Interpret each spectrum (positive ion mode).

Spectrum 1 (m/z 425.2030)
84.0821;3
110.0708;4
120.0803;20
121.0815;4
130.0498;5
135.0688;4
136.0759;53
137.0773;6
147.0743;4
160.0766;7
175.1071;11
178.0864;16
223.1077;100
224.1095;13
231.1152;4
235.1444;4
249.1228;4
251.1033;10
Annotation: Ion C19H29N4O7+, likely [M+H]+ of C19H28N4O7; structure open. Confidence 0.98. Retention 1.0 min.
Peaks:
m/z 110.0708 C5H8N3+
m/z 130.0498 C5H8NO3+
m/z 178.0864 C10H12NO2+
m/z 223.1077 C11H15N2O3+
m/z 235.1444 C13H19N2O2+
m/z 249.1228 C13H17N2O3+
m/z 251.1033 C12H15N2O4+
Candidates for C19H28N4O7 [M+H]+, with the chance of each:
CC(C)C(NC(=O)CNC(=O)C(Cc1ccc(O)cc1)NC(=O)C(N)CO)C(=O)O (in silico) (0.09)
CC(C)C(NC(=O)C(Cc1ccc(O)cc1)NC(=O)C(N)CO)C(=O)NCC(=O)O (in silico) (0.06)
other (0.85)

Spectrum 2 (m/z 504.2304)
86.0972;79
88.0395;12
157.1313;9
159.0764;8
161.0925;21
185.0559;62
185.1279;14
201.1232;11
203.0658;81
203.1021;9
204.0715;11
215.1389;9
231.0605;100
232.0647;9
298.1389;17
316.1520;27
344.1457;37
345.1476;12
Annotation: Ion C20H34N5O10+, likely [M+H]+ of C20H33N5O10; structure open. Confidence 0.97. Retention 1.1 min.
Peaks:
m/z 86.0972 C5H12N+
m/z 88.0395 C3H6NO2+
m/z 159.0764 C6H11N2O3+
m/z 161.0925 C6H13N2O3+
m/z 185.0559 C7H9N2O4+
m/z 185.1279 C9H17N2O2+
m/z 201.1232 C9H17N2O3+
m/z 203.0658 C7H11N2O5+
m/z 203.1021 C8H15N2O4+
m/z 215.1389 C10H19N2O3+
m/z 231.0605 C8H11N2O6+
m/z 298.1389 C13H20N3O5+
m/z 316.1520 C15H24O7+•
m/z 344.1457 C14H22N3O7+
Candidates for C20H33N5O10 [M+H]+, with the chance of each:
CC(C)CC(NC(=O)C(CC(=O)O)NC(=O)C(N)CC(=O)O)C(=O)NC(C)C(=O)NC(C)C(=O)O (in silico) (0.19)
other (0.81)

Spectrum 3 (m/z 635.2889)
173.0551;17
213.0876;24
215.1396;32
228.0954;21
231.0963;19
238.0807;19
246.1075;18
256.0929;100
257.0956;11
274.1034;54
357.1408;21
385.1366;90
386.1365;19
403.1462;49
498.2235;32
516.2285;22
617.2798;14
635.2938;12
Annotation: Ion C25H43N6O13+, likely [M+H]+ of C25H42N6O13; structure open. Confidence 0.96. Retention 1.5 min.
Peaks:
m/z 173.0551 C6H9N2O4+
m/z 215.1396 C10H19N2O3+
m/z 238.0807 C8H10N6O3+•
m/z 246.1075 C9H16N3O5+
m/z 256.0929 C10H14N3O5+
m/z 274.1034 C10H16N3O6+
m/z 357.1408 C14H21N4O7+
m/z 498.2235 C24H30N6O6+•
m/z 516.2285 C21H34N5O10+
m/z 617.2798 C25H41N6O12+ (H2O lost)
m/z 635.2938 C25H43N6O13+ (precursor)

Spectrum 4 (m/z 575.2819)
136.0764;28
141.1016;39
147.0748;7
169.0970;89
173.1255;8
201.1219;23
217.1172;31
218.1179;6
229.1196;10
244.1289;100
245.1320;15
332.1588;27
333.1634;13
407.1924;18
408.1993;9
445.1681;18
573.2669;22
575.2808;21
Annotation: Ion C27H39N6O8+, likely [M+H]+ of C27H38N6O8; structure open. Confidence 0.93. Retention 2.1 min.
Peaks:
m/z 141.1016 C7H13N2O+
m/z 169.0970 C8H13N2O2+
m/z 229.1196 C11H13N6+
m/z 244.1289 C10H18N3O4+
m/z 407.1924 C19H27N4O6+
m/z 575.2808 C27H39N6O8+ (precursor)

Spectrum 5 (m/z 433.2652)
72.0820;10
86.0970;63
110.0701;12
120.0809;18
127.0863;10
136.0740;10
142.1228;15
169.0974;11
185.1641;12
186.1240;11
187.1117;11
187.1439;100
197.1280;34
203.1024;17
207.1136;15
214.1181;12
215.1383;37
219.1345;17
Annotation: Ion C19H37N4O7+, likely [M+H]+ of C19H36N4O7; structure open. Confidence 0.91. Retention 2.6 min.
Peaks:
m/z 86.0970 C5H12N+
m/z 127.0863 C6H11N2O+
m/z 142.1228 C8H16NO+
m/z 169.0974 C8H13N2O2+
m/z 185.1641 C10H21N2O+
m/z 186.1240 C8H16N3O2+
m/z 187.1117 C13H15O+
m/z 187.1439 C9H19N2O2+
m/z 197.1280 C10H17N2O2+
m/z 203.1024 C8H15N2O4+
m/z 207.1136 C11H15N2O2+
m/z 214.1181 C9H16N3O3+
m/z 215.1383 C10H19N2O3+
m/z 219.1345 C9H19N2O4+

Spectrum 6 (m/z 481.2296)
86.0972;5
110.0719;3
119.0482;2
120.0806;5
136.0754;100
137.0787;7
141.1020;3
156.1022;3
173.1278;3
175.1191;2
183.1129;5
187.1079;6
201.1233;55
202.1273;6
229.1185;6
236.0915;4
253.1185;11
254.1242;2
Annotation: Composition C22H33N4O8+; not identified further. Confidence 0.97. Retention 2.6 min.
Peaks:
m/z 86.0972 C5H12N+
m/z 183.1129 C9H15N2O2+
m/z 187.1079 C8H15N2O3+
m/z 201.1233 C9H17N2O3+
m/z 229.1185 C10H17N2O4+
m/z 253.1185 C12H17N2O4+

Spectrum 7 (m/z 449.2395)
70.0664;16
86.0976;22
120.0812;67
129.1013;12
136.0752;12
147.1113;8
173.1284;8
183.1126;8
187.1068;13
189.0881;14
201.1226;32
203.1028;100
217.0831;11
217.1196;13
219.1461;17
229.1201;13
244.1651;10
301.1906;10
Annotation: Ion C22H33N4O6+, likely [M+H]+ of C22H32N4O6; structure open. Confidence 0.95. Retention 2.6 min.
Peaks:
m/z 173.1284 C8H17N2O2+
m/z 183.1126 C9H15N2O2+
m/z 187.1068 C8H15N2O3+
m/z 201.1226 C9H17N2O3+
m/z 203.1028 C8H15N2O4+
m/z 229.1201 C13H15N3O+•
m/z 244.1651 C11H22N3O3+
m/z 301.1906 C18H25N2O2+
Candidates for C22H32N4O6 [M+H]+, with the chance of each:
CC(C)C(N)C(=O)NC(Cc1ccccc1)C(=O)N1CCCC1C(=O)NC(CO)C(=O)O (in silico) (0.08)
CC(C)C(NC(=O)C(N)Cc1ccccc1)C(=O)N1CCCC1C(=O)NC(CO)C(=O)O (in silico) (0.07)
other (0.85)

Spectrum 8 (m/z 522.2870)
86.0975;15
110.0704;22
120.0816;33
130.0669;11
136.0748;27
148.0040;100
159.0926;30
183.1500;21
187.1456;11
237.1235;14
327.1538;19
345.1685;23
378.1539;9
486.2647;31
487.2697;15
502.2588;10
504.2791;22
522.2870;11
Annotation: Composition C26H45NNaO6S+; not identified further. Confidence 1.00. Retention 4.2 min.
Peaks:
m/z 148.0040 C2H7NNaO3S+
m/z 345.1685 C18H26NaO5+
m/z 522.2870 C26H45NNaO6S+ (precursor)
Candidates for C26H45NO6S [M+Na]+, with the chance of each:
Taurodeoxycholic acid, CC(CCC(=O)NCCS(=O)(=O)O)C1CCC2C3CCC4CC(O)CCC4(C)C3CC(O)C12C (0.11)
Taurochenodeoxycholic acid, CC(CCC(=O)NCCS(=O)(=O)O)C1CCC2C3C(O)CC4CC(O)CCC4(C)C3CCC12C (0.05)
CC(CCC(=O)NCCS(=O)(=O)O)C1CCC2C1C(C)CC1C2C(O)CC2CC(O)CCC21C (0.03)
other (0.81)

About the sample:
Organism or sample type: Mus musculus
Acquired on: impact
Method: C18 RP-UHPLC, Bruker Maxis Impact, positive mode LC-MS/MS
